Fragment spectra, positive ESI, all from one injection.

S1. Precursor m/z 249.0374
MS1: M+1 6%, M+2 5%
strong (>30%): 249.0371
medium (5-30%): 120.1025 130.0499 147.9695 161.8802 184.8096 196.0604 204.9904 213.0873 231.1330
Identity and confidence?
Unassigned. It comes off at 8.1 min. CE 30.

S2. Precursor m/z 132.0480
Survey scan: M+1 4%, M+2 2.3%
strong (>30%): 61.0109 [C2H5S+ (C3H5NO lost)] 86.0600 [C4H8NO+ (CH2S lost)]
medium (5-30%): 53.9200 68.0496 [C4H6N+ (CH4OS lost)] 86.0961
Annotation?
Ion formula C5H10NOS+; adduct and structure open. (p = 1.00). It comes off at 8.2 min. CE 30.
Candidates, with the chance of each: Methionine, CSCCC(N)C(=O)O as [M+H-H2O]+, p=0.06; N-(2-sulfanylethyl)prop-2-enamide, C=CC(=O)NCCS as [M+H]+, p=0.04; none of these, p=0.90

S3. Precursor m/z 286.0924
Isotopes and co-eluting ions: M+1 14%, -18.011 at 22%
strong (>30%): 124.0395 [C6H6NO2+]
medium (5-30%): 73.0285 [C3H5O2+]
weak (<5%): 85.0284 286.0946 [C12H16NO7+ precursor]
What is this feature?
Ion formula C12H16NO7+; adduct and structure open. (p = 1.00). It comes off at 8.1 min. CE 30.
Candidates for C12H16NO7 [M]+, with the chance of each: N-Glucosylnicotinate, O=C(O)c1ccc[n+](C2OC(CO)C(O)C(O)C2O)c1, p=0.42; O=CC(O)C(O)C(O)C(O)C[n+]1cccc(C(=O)O)c1 (in silico), p=0.04; none of these, p=0.54

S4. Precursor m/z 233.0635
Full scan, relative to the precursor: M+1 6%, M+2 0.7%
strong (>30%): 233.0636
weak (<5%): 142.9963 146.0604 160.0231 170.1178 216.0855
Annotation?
Not annotated. It comes off at 8.0 min. CE 30.

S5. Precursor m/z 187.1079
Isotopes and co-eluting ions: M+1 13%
strong (>30%): 82.0652 [C5H8N+] 124.0759 [C7H10NO+ (CH5NO2 lost)] 141.1023 [C7H13N2O+ (CH2O2 lost)]
medium (5-30%): 74.0237 114.0915 116.0708 [C5H10NO2+ (C3H5NO lost)] 128.0707 [C6H10NO2+ (C2H5NO lost)] 187.1080 [C8H15N2O3+ precursor]
weak (<5%): 72.0446 74.0602 142.0864 [C7H12NO2+ (CH3NO lost)] 145.0978 170.0815 [C8H12NO3+ (NH3 lost)] 170.1177
What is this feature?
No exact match. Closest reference: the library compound, CC(C)C(NC(CC(N)=O)C(=O)O)C(=O)O ([M+H]+ 233.1132), shifted by -46.0055 (-CH2O2). So [M+H]+ of C8H14N2O3. The formula is firmer than the structure. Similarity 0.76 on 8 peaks. It comes off at 8.2 min. CE 30.

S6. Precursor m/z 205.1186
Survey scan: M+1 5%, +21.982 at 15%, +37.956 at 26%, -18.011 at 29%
strong (>30%): 82.0652 [C5H8N+] 124.0759 [C7H10NO+ (CH7NO3 lost)] 141.1023 [C7H13N2O+ (CH2O2 + H2O lost)] 187.1082 [C8H15N2O3+ (H2O lost)]
medium (5-30%): 72.0443 [C3H6NO+] 74.0236 [C2H4NO2+] 76.0756 [C3H10NO+] 114.0911 [C6H12NO+ (C2H5NO3 lost)] 116.0707 [C5H10NO2+ (C3H7NO2 lost)] 128.0703 [C6H10NO2+ (C2H7NO2 lost)] 170.0810 [C8H12NO3+ (H2O + NH3 lost)]
weak (<5%): 144.0648 [C6H10NO3+ (C2H7NO lost)] 145.0979 [C6H13N2O2+ (C2H4O2 lost)] 177.1133
What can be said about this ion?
Ion C8H17N2O4+, likely [M+H]+ of C8H16N2O4; structure open. Class: Carboxylic acids and derivatives. (p = 0.99). It comes off at 8.2 min. CE 30.
Candidates for C8H16N2O4 [M+H]+, with the chance of each: CC(=O)NCCC(O)CC(N)C(=O)O (in silico), p=0.16; N6-Acetyl-5S-hydroxy-lysine, CC(=O)NCC(O)CCC(N)C(=O)O, p=0.10; none of these, p=0.74

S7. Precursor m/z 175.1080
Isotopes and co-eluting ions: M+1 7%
strong (>30%): 60.0559 70.0653 [C4H8N+] 112.0758 [C6H10NO+ (CH5NO2 lost)] 116.0707 [C5H10NO2+ (C2H5NO lost)]
medium (5-30%): 129.1023 [C6H13N2O+ (CH2O2 lost)] 130.0975 158.0928
weak (<5%): 72.0809 84.0810 98.0599 114.1029 115.0865 157.1099
Identity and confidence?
Ion C7H15N2O3+, likely [M+H]+ of C7H14N2O3; structure open. Class: Carboxylic acids and derivatives. (p = 0.80). It comes off at 8.2 min. CE 30.

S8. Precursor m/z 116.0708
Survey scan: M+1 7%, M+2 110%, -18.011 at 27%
strong (>30%): 70.0653 [C4H8N+ (CH2O2 lost)]
medium (5-30%): 116.0708 [C5H10NO2+ precursor]
weak (<5%): 53.0529 80.9869
Best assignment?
Ion formula C5H10NO2+; adduct and structure open. Class: Carboxylic acids and derivatives. Possibly formed in the source. (p = 1.00). It comes off at 8.2 min. CE 30.

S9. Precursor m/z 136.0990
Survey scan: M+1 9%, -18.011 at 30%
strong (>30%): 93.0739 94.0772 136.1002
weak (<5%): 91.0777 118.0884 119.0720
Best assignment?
No annotation. It comes off at 8.0 min. CE 30.

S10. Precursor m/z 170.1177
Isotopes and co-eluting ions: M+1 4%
strong (>30%): 83.0856 [C6H11+ (C3H5NO2 lost)] 97.1013 [C7H13+ (C2H3NO2 lost)] 107.0857 [C8H11+ (CH5NO2 lost)] 124.1124 [C8H14N+ (CH2O2 lost)] 125.0963 [C8H13O+ (CH3NO lost)] 135.0804 [C9H11O+ (H2O + NH3 lost)] 142.1228 [C8H16NO+ (CO lost)] 170.1174 [C9H16NO2+ precursor]
medium (5-30%): 55.0546 [C4H7+] 67.0544 [C5H7+] 79.0544 [C6H7+ (C3H9NO2 lost)] 93.0699 [C7H9+ (C2H7NO2 lost)] 153.0741 153.0893
Best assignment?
Ion formula C9H16NO2+; adduct and structure open. (p = 1.00). It comes off at 8.0 min. CE 30.

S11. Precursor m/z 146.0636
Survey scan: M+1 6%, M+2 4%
strong (>30%): 55.0545 [C4H7+ (C2H5NOS lost)] 61.0109 [C2H5S+ (C4H7NO lost)] 82.0653 [C5H8N+ (CH4OS lost)] 87.0265 [C4H7S+ (C2H5NO lost)] 98.0600 [C5H8NO+ (CH4S lost)] 101.0421 [C5H9S+ (CH3NO lost)] 146.0635 [C6H12NOS+ precursor]
medium (5-30%): 65.0058 [CH5OS+ (C5H7N lost)] 70.0652 [C4H8N+ (C2H4OS lost)] 72.0808 [C4H10N+ (C2H2OS lost)] 100.0753 [C5H10NO+ (CH2S lost)] 129.0370 [C6H9OS+ (NH3 lost)]
Annotation?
Ion formula C6H12NOS+; adduct and structure open. (p = 1.00). It comes off at 8.1 min. CE 30.

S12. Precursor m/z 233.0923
strong (>30%): 146.0601 [C9H8NO+ (C3H5NO2 lost)] 233.0922 [C12H13N2O3+ precursor]
medium (5-30%): 88.0394 [C3H6NO2+]
weak (<5%): 160.0228 170.1173 216.0858
What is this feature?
Ion formula C12H13N2O3+; adduct and structure open. (p = 0.98). It comes off at 8.1 min. CE 30.
Candidates for C12H12N2O3 [M+H]+, with the chance of each: 2-amino-3-(4-oxoquinolin-1-yl)propanoic acid, NC(Cn1ccc(=O)c2ccccc21)C(=O)O, p=0.18; 2-amino-3-quinolin-2-yloxypropanoic acid, NC(COc1ccc2ccccc2n1)C(=O)O, p=0.03; none of these, p=0.79

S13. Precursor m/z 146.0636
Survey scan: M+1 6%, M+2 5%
strong (>30%): 55.0546 [C4H7+ (C2H5NOS lost)] 61.0110 [C2H5S+ (C4H7NO lost)] 82.0651 [C5H8N+ (CH4OS lost)] 87.0264 [C4H7S+ (C2H5NO lost)] 98.0601 [C5H8NO+ (CH4S lost)] 101.0421 [C5H9S+ (CH3NO lost)] 146.0634 [C6H12NOS+ precursor]
medium (5-30%): 65.0060 [CH5OS+ (C5H7N lost)] 72.0811 [C4H10N+ (C2H2OS lost)] 74.9975 75.0268 [C3H7S+ (C3H5NO lost)] 81.0338 [C5H5O+ (CH7NS lost)] 129.0369 [C6H9OS+ (NH3 lost)]
Which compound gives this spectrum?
Ion formula C6H12NOS+; adduct and structure open. Class: Sulfoxides. (p = 1.00). It comes off at 8.0 min. CE 30.

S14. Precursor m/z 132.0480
strong (>30%): 86.0602 [C4H8NO+ (CH2S lost)]
medium (5-30%): 68.0497 [C4H6N+ (CH4OS lost)]
weak (<5%): 114.0548
Best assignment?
Ion formula C5H10NOS+; adduct and structure open. (p = 1.00). It comes off at 8.0 min. CE 30.
Candidates for C5H11NO2S [M+H-H2O]+, with the chance of each: Methionine, CSCCC(N)C(=O)O, p=0.17; none of these, p=0.83

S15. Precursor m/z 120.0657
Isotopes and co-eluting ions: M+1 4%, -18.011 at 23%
strong (>30%): 56.0499 [C3H6N+ (CH2O2 + H2O lost)] 74.0602 [C3H8NO+ (CH2O2 lost)]
medium (5-30%): 102.0551 [C4H8NO2+ (H2O lost)] 120.0656 [C4H10NO3+ precursor]
weak (<5%): 57.0338 84.0445 [C4H6NO+ (2 H2O lost)]
Best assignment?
Ion formula C4H10NO3+; adduct and structure open. Class: Carboxylic acids and derivatives. (p = 1.00). It comes off at 8.1 min. CE 30.

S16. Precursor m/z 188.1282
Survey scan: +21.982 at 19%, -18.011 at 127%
strong (>30%): 170.1177 [C9H16NO2+ (H2O lost)]
medium (5-30%): 79.0543 [C6H7+] 83.0856 [C6H11+] 97.1014 [C7H13+ (C2H5NO3 lost)] 107.0856 [C8H11+ (CH7NO3 lost)] 124.1122 [C8H14N+ (CH2O2 + H2O lost)] 125.0964 [C8H13O+ (CH5NO2 lost)] 130.0506 135.0805 [C9H11O+ (2 H2O + NH3 lost)] 142.1229 [C8H16NO+ (CH2O2 lost)] 153.0914 [C9H13O2+ (H2O + NH3 lost)] 171.0766
weak (<5%): 84.0444 171.1014 [C9H15O3+ (NH3 lost)]
What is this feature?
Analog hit: Azelaic acid | O=C(O)CCCCCCCC(=O)O | [M+H]+ | delta -0.9840 | +HN -O. Likely C9H17NO3, observed as [M+H]+. The formula is firmer than the structure. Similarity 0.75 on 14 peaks. It comes off at 8.0 min. CE 30.

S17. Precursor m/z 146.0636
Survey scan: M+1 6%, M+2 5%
strong (>30%): 55.0545 [C4H7+ (C2H5NOS lost)] 61.0110 [C2H5S+ (C4H7NO lost)] 72.0808 [C4H10N+ (C2H2OS lost)] 82.0652 [C5H8N+ (CH4OS lost)] 87.0263 [C4H7S+ (C2H5NO lost)] 98.0600 [C5H8NO+ (CH4S lost)] 101.0422 [C5H9S+ (CH3NO lost)] 146.0628 [C6H12NOS+ precursor]
medium (5-30%): 65.0056 [CH5OS+ (C5H7N lost)] 76.1017 129.0363 [C6H9OS+ (NH3 lost)]
What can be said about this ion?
Ion formula C6H12NOS+; adduct and structure open. Class: Sulfoxides. (p = 1.00). It comes off at 8.1 min. CE 30.

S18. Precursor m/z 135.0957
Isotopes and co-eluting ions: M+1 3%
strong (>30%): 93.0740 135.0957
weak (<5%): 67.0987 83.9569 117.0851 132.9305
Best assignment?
No confident match or formula. It comes off at 8.0 min. CE 30.

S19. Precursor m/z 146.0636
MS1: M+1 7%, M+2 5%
strong (>30%): 55.0546 [C4H7+ (C2H5NOS lost)] 61.0110 [C2H5S+ (C4H7NO lost)] 72.0808 [C4H10N+ (C2H2OS lost)] 82.0653 [C5H8N+ (CH4OS lost)] 87.0263 [C4H7S+ (C2H5NO lost)] 98.0602 [C5H8NO+ (CH4S lost)] 101.0420 [C5H9S+ (CH3NO lost)] 146.0636 [C6H12NOS+ precursor]
medium (5-30%): 65.0058 [CH5OS+ (C5H7N lost)] 81.0336 [C5H5O+ (CH7NS lost)] 84.0255
Annotation?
Ion formula C6H12NOS+; adduct and structure open. Class: Sulfoxides. (p = 1.00). It comes off at 8.2 min. CE 30.

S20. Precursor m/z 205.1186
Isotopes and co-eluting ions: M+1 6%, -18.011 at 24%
strong (>30%): 76.0758 [C3H10NO+] 188.0921 [C8H14NO4+ (NH3 lost)]
medium (5-30%): 58.0655 [C3H8N+] 84.0446 [C4H6NO+] 130.0500 [C5H8NO3+ (C3H9NO lost)] 141.1025 [C7H13N2O+ (CH2O2 + H2O lost)] 142.0862 [C7H12NO2+ (CH5NO2 lost)] 187.1081 [C8H15N2O3+ (H2O lost)] 205.1186 [C8H17N2O4+ precursor]
weak (<5%): 60.0448 62.9822 72.0446 169.0491 170.0816
Annotation?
Ion C8H17N2O4+, likely [M+H]+ of C8H16N2O4; structure open. Class: Carboxylic acids and derivatives. (p = 0.99). It comes off at 8.0 min. CE 30.

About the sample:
Organism: Arabidopsis thaliana
Instrument: Thermo Q Exactive HF hybrid Orbitrap
Sample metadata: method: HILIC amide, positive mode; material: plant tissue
Dataset: Arabidopsis Nit1 knockout metabolomics
